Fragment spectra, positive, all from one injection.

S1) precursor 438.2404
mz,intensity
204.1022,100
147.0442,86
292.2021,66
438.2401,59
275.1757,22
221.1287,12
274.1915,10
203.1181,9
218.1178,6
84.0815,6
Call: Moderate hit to Dicoumaroyl Spermidine, O=C(C=Cc1ccc(O)cc1)NCCCCNCCCNC(=O)C=Cc1ccc(O)cc1; C25H31N3O4 as [M+H]+. The formula is firmer than the structure. Class: Benzenoids > Benzene and substituted derivatives. RT 4.2 min.
Peaks: 438.2401 precursor | 292.2021 C16H26N3O2+ (C9H6O2 lost) | 275.1757 C16H23N2O2+ (C9H9NO2 lost) | 274.1915 C16H24N3O+ (C9H8O3 lost) | 221.1287 C12H17N2O2+ | 204.1022 C12H14NO2+ | 203.1181 C12H15N2O+ | 147.0442 C9H7O2+

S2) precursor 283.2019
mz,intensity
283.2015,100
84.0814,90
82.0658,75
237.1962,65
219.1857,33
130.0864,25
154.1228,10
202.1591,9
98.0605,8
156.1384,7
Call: The ion is C15H27N2O3+. Class: Carboxylic acids and derivatives. RT 4.1 min.
Peaks: 283.2015 precursor | 237.1962 C14H25N2O+ (CH2O2 lost) | 219.1857 C14H23N2+ (CH2O2 + H2O lost) | 202.1591 C14H20N+ (CH7NO3 lost) | 156.1384 C9H18NO+ (C6H9NO2 lost) | 154.1228 C9H16NO+ (C6H11NO2 lost) | 130.0864 C6H12NO2+ (C9H15NO lost) | 98.0605 C5H8NO+ (C10H19NO2 lost) | 84.0814 C5H10N+ (C10H17NO3 lost) | 82.0658 C5H8N+

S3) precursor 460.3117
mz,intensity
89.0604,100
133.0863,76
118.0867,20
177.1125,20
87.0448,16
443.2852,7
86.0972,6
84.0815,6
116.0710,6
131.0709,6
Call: Likely formula C20H42O10 ([M+NH4]+, ion C20H46NO10+). Class: Organooxygen compounds. RT 4.2 min.
Candidates for C20H42O10 [M+NH4]+, with the chance of each: 48% OCCOCCOCCOCCOCCCCOCCOCCOCCOCCO | 8% PEG-10EO, CCOCCOCCOCCOCCOCCOCCOCCOCCOCCO | 44% other
Peaks: 443.2852 C20H43O10+ (NH3 lost) | 177.1125 C8H17O4+ | 133.0863 C6H13O3+ | 131.0709 C6H11O3+ | 89.0604 C4H9O2+ | 87.0448 C4H7O2+

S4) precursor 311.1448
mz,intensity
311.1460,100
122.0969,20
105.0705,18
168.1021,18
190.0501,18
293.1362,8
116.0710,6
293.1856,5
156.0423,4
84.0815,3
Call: Best formula C11H22N2O8 as [M+H]+; not identified further. RT 4.1 min.
Peaks: 311.1460 precursor | 293.1362 C11H21N2O7+ (H2O lost) | 168.1021 C9H14NO2+ (C2H9NO6 lost) | 156.0423 C7H8O4+• | 122.0969 C8H12N+ (C3H11NO8 lost) | 116.0710 C5H10NO2+ (C6H13NO6 lost) | 105.0705 C8H9+ | 84.0815 C5H10N+

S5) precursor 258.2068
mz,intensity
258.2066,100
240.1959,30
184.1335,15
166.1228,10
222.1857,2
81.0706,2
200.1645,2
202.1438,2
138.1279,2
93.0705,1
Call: Likely formula C14H27NO3 ([M+H]+, ion C14H28NO3+). RT 4.1 min.
Peaks: 258.2066 precursor | 240.1959 C14H26NO2+ (H2O lost) | 222.1857 C14H24NO+ (2 H2O lost) | 202.1438 C10H20NO3+ (C4H8 lost) | 200.1645 C11H22NO2+ (C3H6O lost) | 184.1335 C10H18NO2+ (C4H10O lost) | 138.1279 C9H16N+ (C5H12O3 lost) | 93.0705 C7H9+ (C7H19NO3 lost) | 81.0706 C6H9+ (C8H19NO3 lost)

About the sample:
Species: Mus musculus
Instrument: Q Exactive
Study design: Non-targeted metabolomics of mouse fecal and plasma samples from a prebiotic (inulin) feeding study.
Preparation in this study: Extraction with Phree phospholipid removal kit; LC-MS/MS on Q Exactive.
This injection: extract: Phree phospholipid removal kit; material: feces; treatment: inulin prebiotic
Title: Plasma and Fecal Samples
